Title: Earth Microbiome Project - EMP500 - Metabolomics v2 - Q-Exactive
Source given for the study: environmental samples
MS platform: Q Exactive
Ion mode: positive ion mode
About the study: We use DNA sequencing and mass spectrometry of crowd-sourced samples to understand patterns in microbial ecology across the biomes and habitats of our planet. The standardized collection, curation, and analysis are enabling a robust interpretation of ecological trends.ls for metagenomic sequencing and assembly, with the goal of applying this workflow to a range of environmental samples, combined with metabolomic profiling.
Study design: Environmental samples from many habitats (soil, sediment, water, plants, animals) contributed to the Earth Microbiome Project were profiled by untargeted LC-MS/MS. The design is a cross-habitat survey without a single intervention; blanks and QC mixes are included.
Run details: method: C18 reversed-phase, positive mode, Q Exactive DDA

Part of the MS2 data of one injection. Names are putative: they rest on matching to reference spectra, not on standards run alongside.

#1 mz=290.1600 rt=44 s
strong (>30%): 86.0965 [C5H12N+] 146.1176 [C7H16NO2+] 212.1281 [C11H18NO3+ (loss of C2H6O3)] 230.1388 [C11H20NO4+ (loss of C2H4O2)] 272.1494 [C13H22NO5+ (loss of H2O)] 290.1598 [C13H24NO6+ precursor]
medium (5-30%): 69.0339 [C4H5O+] 85.0286 [C4H5O2+] 87.0316 97.0285 [C5H5O2+] 98.0965 [C6H12N+] 99.0442 [C5H7O2+] 112.0392 [C5H6NO2+] 127.0390 [C6H7O3+] 130.1227 [C7H16NO+] 143.0575 158.1177 [C8H16NO2+] 161.0682 164.1070 [C10H14NO+] 168.1019 [C9H14NO2+] 224.1283 [C12H18NO3+ (loss of CH6O3)]
weak (<5%): 69.0702 [C5H9+] 96.0445 100.0393 128.1068 [C7H14NO+] 144.0653 145.0495 159.0645 182.1175 194.1174
Interpretation: Best ion formula, uncertain: C13H24NO6+.

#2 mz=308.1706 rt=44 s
strong (>30%): 86.0966 [C5H12N+] 146.0601 [C9H8NO+] 146.1175 [C7H16NO2+] 272.1494 [C13H22NO5+ (loss of 2 H2O)] 290.1598 [C13H24NO6+ (loss of H2O)]
medium (5-30%): 69.0339 [C4H5O+] 85.0285 [C4H5O2+] 97.0284 [C5H5O2+] 127.0391 [C6H7O3+] 130.1226 [C7H16NO+] 143.0584 158.1176 [C8H16NO2+] 168.1017 [C9H14NO2+] 212.1281 [C11H18NO3+ (loss of C2H8O4)] 224.1285 [C12H18NO3+ (loss of CH8O4)] 230.1389 [C11H20NO4+ (loss of C2H6O3)]
weak (<5%): 69.0702 87.0317 96.0446 98.0965 99.0442 112.0391 128.1073 [C7H14NO+] 159.0655 161.0685 164.1070 [C10H14NO+]
Interpretation: Likely formula C13H25NO7 ([M+H]+, ion C13H26NO7+). Likely class: Carboxylic acids and derivatives.

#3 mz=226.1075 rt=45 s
strong (>30%): 180.1018 [C10H14NO2+ (loss of CH2O2)] 208.0323 208.0969 [C11H14NO3+ (loss of H2O)] 226.1075 [C11H16NO4+ precursor]
medium (5-30%): 165.0786 [C9H11NO2+•]
weak (<5%): 152.0426 152.0701 180.0379 180.0667 193.9078 209.1290
Interpretation: The ion is C11H16NO4+.

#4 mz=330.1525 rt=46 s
strong (>30%): 143.0316 [C4H8NaO4+] 210.1102 [C9H17NNaO3+] 330.1527 [C13H25NNaO7+ precursor]
medium (5-30%): 70.0655 [C4H8N+] 86.0966 [C5H12N+] 116.0703 [C5H10NO2+] 168.0996 [C7H15NNaO2+] 217.1185 240.1206 [C10H19NNaO4+ (loss of C3H6O3)] 294.1318
weak (<5%): 95.0102 116.0635 168.0390 178.0848 183.1485 187.1444 211.1460 215.1391 265.1655
Interpretation: Likely formula C13H25NO7 ([M+Na]+, ion C13H25NNaO7+).

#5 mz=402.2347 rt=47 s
strong (>30%): 72.0811 [C4H10N+] 133.0608 [C4H9N2O3+]
medium (5-30%): 86.0966 [C5H12N+] 129.1021 [C6H13N2O+] 171.1129 [C8H15N2O2+] 225.1599 [C12H21N2O2+] 232.1288 [C9H18N3O4+] 270.1809 [C13H24N3O3+]
weak (<5%): 55.0548 87.0553 143.1182 157.0976 215.1028 289.1517 402.2348 [C17H32N5O6+ precursor]
Interpretation: Likely formula C17H31N5O6 ([M+H]+, ion C17H32N5O6+). Likely class: Polypeptides.
Structure candidates for C17H31N5O6 [M+H]+, most likely first: CCC(C)C(N)C(=O)NCC(=O)NC(C(=O)NC(CC(N)=O)C(=O)O)C(C)C (in silico): 0.10; CC(C)CC(N)C(=O)NCC(=O)NC(C(=O)NC(CC(N)=O)C(=O)O)C(C)C (in silico): 0.06; none of these: 0.84

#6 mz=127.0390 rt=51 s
strong (>30%): 127.0389 [C6H7O3+ precursor]
medium (5-30%): 69.0338 71.0494 [C4H7O+ (loss of C2O2)] 81.0336 [C5H5O+ (loss of CH2O2)] 99.0440 [C5H7O2+ (loss of CO)] 109.0284 [C6H5O2+ (loss of H2O)]
weak (<5%): 53.0391 [C4H5+ (loss of C2H2O3)] 55.0184 [C3H3O+ (loss of C3H4O2)] 55.0547 [C4H7+ (loss of C2O3)] 57.0339 [C3H5O+ (loss of C3H2O2)] 57.9352 79.0544 81.0700 83.0128 [C4H3O2+ (loss of C2H4O)] 83.0493 [C5H7O+ (loss of CO2)] 85.0285 [C4H5O2+ (loss of C2H2O)] 85.0648 97.0285 109.0647
Interpretation: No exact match. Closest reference: patulin, O=C1C=C2C(=CCOC2O)O1 ([M+H]+ 155.0339), shifted by -27.9949 (-CO). 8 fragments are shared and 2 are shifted. So [M+H]+ of C6H6O3. The formula is firmer than the structure.

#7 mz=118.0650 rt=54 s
strong (>30%): 118.0651 [C8H8N+ precursor]
medium (5-30%): 91.0543 [C7H7+ (loss of HCN)]
weak (<5%): 58.0655 59.0735 72.0813
Interpretation: The ion is C8H8N+.

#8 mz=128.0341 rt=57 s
strong (>30%): 60.0449 68.9974 [C3HO2+ (loss of C2H5NO)] 98.0237 [C4H4NO2+ (loss of CH2O)] 128.0341 [C5H6NO3+ precursor]
medium (5-30%): 82.0653 114.0186 [C4H4NO3+ (loss of CH2)]
weak (<5%): 70.0290 [C3H4NO+ (loss of C2H2O2)] 71.0130 84.0445
Interpretation: Best ion formula, uncertain: C5H6NO3+.

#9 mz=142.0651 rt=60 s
strong (>30%): 115.0542 [C9H7+ (loss of HCN)] 142.0655 [C10H8N+ precursor]
medium (5-30%): 72.9374 90.9478 113.9637 131.9742
weak (<5%): 56.9427 72.0811 108.9586 116.0497 116.9664 118.9634 127.0347 140.0497
Interpretation: The ion is C10H8N+.

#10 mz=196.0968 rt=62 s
strong (>30%): 137.0597 [C8H9O2+ from *CCc1ccc(O)c(O)c1]
medium (5-30%): 91.0542 [C7H7+ benzyl/tropylium] 154.0861 [C8H12NO2+ (loss of C2H2O)] 196.0965 [C10H14NO3+ precursor]
weak (<5%): 119.0492 [C8H7O+ (loss of C2H7NO2)] 150.0912 179.0703
Interpretation: N-Acetyldopamine, CC(=O)NCCc1ccc(O)c(O)c1; C10H13NO3, [M+H]+. No standard was run. Likely class: Phenols.
Structure candidates for C10H13NO3 [M+H]+, most likely first: N-Acetyldopamine, CC(=O)NCCc1ccc(O)c(O)c1: 0.97; none of these: 0.03

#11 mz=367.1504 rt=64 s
strong (>30%): 144.0809 [C10H10N+] 156.0808 [C11H10N+] 188.0706 [C11H10NO2+] 229.0973 [C13H13N2O2+] 230.0813 [C13H12NO3+] 332.1130 [C17H18NO6+ (loss of H2O + NH3)]
medium (5-30%): 85.0285 [C4H5O2+] 130.0651 [C9H8N+] 132.0807 [C9H10N+] 146.0598 [C9H8NO+] 159.0918 [C10H11N2+] 160.0756 [C10H10NO+] 168.0811 [C12H10N+] 170.0600 [C11H8NO+] 182.0604 [C12H8NO+] 183.0915 [C12H11N2+] 184.0758 [C12H10NO+] 187.0365 198.0913 [C13H12NO+] 202.0865 [C12H12NO2+] 205.0968 212.0706 218.0661 [C8H12NO6+] 240.1023 [C15H14NO2+] 247.1078 254.0807 258.1124 [C15H16NO3+] 271.1080 276.1232 [C15H18NO4+ (loss of C2H5NO3)] 284.0922 296.0923 314.1020 [C17H16NO5+ (loss of 2 H2O + NH3)] 331.1283 349.1394 350.1241 367.1494 [C17H23N2O7+ precursor]
Interpretation: [M+H]+ of C17H22N2O7. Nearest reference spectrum 1-beta-D-Glucopyranosyl-L-tryptophan, NC(Cc1cn(C2OC(CO)C(O)C(O)C2O)c2ccccc12)C(=O)O; the fit is partial, so an isomer is as likely. Compound class: Nucleosides, nucleotides, and analogues > Nucleoside and nucleotide analogues.

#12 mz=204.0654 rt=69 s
strong (>30%): 176.0706 [C10H10NO2+ (loss of CO)] 186.0549 [C11H8NO2+ (loss of H2O)] 204.0657 [C11H10NO3+ precursor]
medium (5-30%): 114.0914 158.0600 [C10H8NO+ (loss of CH2O2)]
weak (<5%): 84.0443 96.0441 97.0282 114.0548 126.0546 130.0651 138.0548
Interpretation: Likely formula C11H9NO3 ([M+H]+, ion C11H10NO3+).

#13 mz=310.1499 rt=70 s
strong (>30%): 86.0965 [C5H12N+] 156.0767 264.1446 [C11H22NO6+ (loss of CH2O2)]
medium (5-30%): 70.0654 [C4H8N+] 81.0336 [C5H5O+] 110.0713 121.0648 [C8H9O+] 124.0394 [C6H6NO2+] 132.1021 [C6H14NO2+] 133.0494 [C5H9O4+] 172.0752 178.0709 [C6H12NO5+] 213.0980 246.1339 [C11H20NO5+ (loss of CH2O2 + H2O)] 292.1398 [C12H22NO7+ (loss of H2O)] 310.1504 [C12H24NO8+ precursor]
weak (<5%): 57.0339 69.0339 [C4H5O+] 73.0288 [C3H5O2+] 74.0241 84.0809 85.0285 97.0283 99.0439 [C5H7O2+] 115.0392 120.0806 125.0225 129.1021 130.0858 148.0756 155.0814 172.0962 190.0869 195.0868
Interpretation: Likely formula C12H23NO8 ([M+H]+, ion C12H24NO8+).
Structure candidates for C12H23NO8 [M+H]+, most likely first: CCC(C)C(NC(=O)C(O)C(O)C(O)C(O)CO)C(=O)O (in silico): 0.16; CC(C)CC(NC(=O)C(O)C(O)C(O)C(O)CO)C(=O)O: 0.12; none of these: 0.72

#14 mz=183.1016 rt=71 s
strong (>30%): 109.0648 [C7H9O+ (loss of C3H6O2)] 123.0804 [C8H11O+ (loss of C2H4O2)] 137.0959 [C9H13O+ (loss of CH2O2)] 165.0911 [C10H13O2+ (loss of H2O)] 183.1015 [C10H15O3+ precursor]
medium (5-30%): 56.9654 57.0340 [C3H5O+] 59.0496 [C3H7O+] 67.0546 [C5H7+] 71.0494 [C4H7O+] 79.0544 [C6H7+] 81.0701 [C6H9+] 83.0492 [C5H7O+] 85.0286 [C4H5O2+ (loss of C6H10O)] 85.0651 91.0545 [C7H7+ (loss of C3H8O3)] 92.9971 93.0699 [C7H9+ (loss of C3H6O3)] 95.0492 [C6H7O+ (loss of C4H8O2)] 95.0858 [C7H11+ (loss of C3H4O3)] 97.0651 [C6H9O+ (loss of C4H6O2)] 99.0440 [C5H7O2+ (loss of C5H8O)] 101.0235 105.0700 [C8H9+ (loss of C2H6O3)] 109.1011 [C8H13+ (loss of C2H2O3)] 111.0446 [C6H7O2+ (loss of C4H8O)] 119.0855 [C9H11+ (loss of CH2O2 + H2O)] 123.0439 [C7H7O2+ (loss of C3H8O)] 123.1170 137.0598 141.0912 147.0806 [C10H11O+ (loss of 2 H2O)] 155.0858 155.1067 [C9H15O2+ (loss of CO)] 155.9746 165.0543
Interpretation: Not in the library, but it fragments like Dihydroactinidiolide (CC1(C)CCCC2(C)OC(=O)C=C12) offset by +1.9793 = +O -CH2. 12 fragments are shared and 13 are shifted. Formula C10H14O3, [M+H]+. Treat the relationship as a lead only.

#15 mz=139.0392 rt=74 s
strong (>30%): 95.0492 [C6H7O+ (loss of CO2)] 121.0284 [C7H5O2+ (loss of H2O)]
medium (5-30%): 65.0389 [C5H5+ (loss of C2H2O3)] 93.0700 97.0648 111.0440 [C6H7O2+ (loss of CO)] 121.1011 139.0389 [C7H7O3+ precursor]
weak (<5%): 55.0547 69.0339 69.0703 79.0545 81.0701 83.0493 93.0336 95.0854 111.0804 121.0643
Interpretation: Likely formula C7H6O3 ([M+H]+, ion C7H7O3+). Likely class: Benzene and substituted derivatives.
Structure candidates for C7H6O3 [M+H]+, most likely first: 4-Hydroxybenzoic acid, O=C(O)c1ccc(O)cc1: 0.34; 3-hydroxybenzoic acid, O=C(O)c1cccc(O)c1: 0.12; Salicylic acid, O=C(O)c1ccccc1O: 0.03; none of these: 0.51

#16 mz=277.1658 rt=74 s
strong (>30%): 114.1025 [C5H12N3+] 147.0440 [C9H7O2+] 277.1658 [C14H21N4O2+ precursor]
medium (5-30%): 97.0286 115.0865 [C5H11N2O+] 131.1288 [C5H15N4+] 186.0916 217.1333 [C13H17N2O+ (loss of CH4N2O)] 218.1174 [C13H16NO2+ (loss of CH5N3)] 260.1382
weak (<5%): 60.0562 72.0810 [C4H10N+] 89.1073 93.0700 97.0763 119.0493 [C8H7O+] 120.0805 121.1009 136.0750 146.0601 188.0708 230.0827 235.1433 [C13H19N2O2+ (loss of CH2N2)]
Interpretation: Tentative: Coumaroyl agmatine (C14H20N4O2, [M+H]+), NC(N)=NCCCCNC(=O)C=Cc1ccc(O)cc1, or a close isomer. Class: Cinnamic acids and derivatives.

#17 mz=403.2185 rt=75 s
strong (>30%): 72.0811 [C4H10N+] 143.1179 [C7H15N2O+] 233.1132 [C9H17N2O5+]
medium (5-30%): 75.0555 [C2H7N2O+] 86.0965 [C5H12N+] 171.1127 [C8H15N2O2+] 225.1600 [C12H21N2O2+]
weak (<5%): 55.0547 270.1811 [C13H24N3O3+]
Interpretation: Likely formula C17H30N4O7 ([M+H]+, ion C17H31N4O7+).
Structure candidates for C17H30N4O7 [M+H]+, most likely first: CC(C)CC(NC(=O)CN)C(=O)NC(C(=O)NC(CC(=O)O)C(=O)O)C(C)C (in silico): 0.07; CCC(C)C(NC(=O)CN)C(=O)NC(C(=O)NC(CC(=O)O)C(=O)O)C(C)C (in silico): 0.04; none of these: 0.89

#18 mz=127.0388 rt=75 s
strong (>30%): 127.0390 [C6H7O3+ precursor]
medium (5-30%): 53.0391 [C4H5+ (loss of C2H2O3)] 55.0184 69.0338 [C4H5O+ (loss of C2H2O2)] 71.0494 [C4H7O+ (loss of C2O2)] 81.0337 [C5H5O+ (loss of CH2O2)] 81.0701 85.0285 [C4H5O2+ (loss of C2H2O)] 85.0649 99.0441 [C5H7O2+ (loss of CO)] 109.0284 [C6H5O2+ (loss of H2O)]
weak (<5%): 53.0028 55.0547 [C4H7+ (loss of C2O3)] 56.9653 57.0340 [C3H5O+ (loss of C3H2O2)] 57.0704 57.9352 59.0496 67.0183 [C4H3O+ (loss of C2H4O2)] 67.0546 67.9352 69.0701 71.0133 79.0543 83.0127 [C4H3O2+ (loss of C2H4O)] 83.0492 [C5H7O+ (loss of CO2)] 84.0209 84.9597 84.9923 85.9457 97.0283 [C5H5O2+ (loss of CH2O)] 109.0648 109.1013 110.0235 116.9721
Interpretation: Level 3: related to the [M+H-H2O]+ ion of 3,4-dihydroxyphenylglycol, OCC(O)c1ccc(O)c(O)c1, with -C2H2 (-26.0157 Da). (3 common, 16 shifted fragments) Ion formula C6H7O3+. The link is tentative.
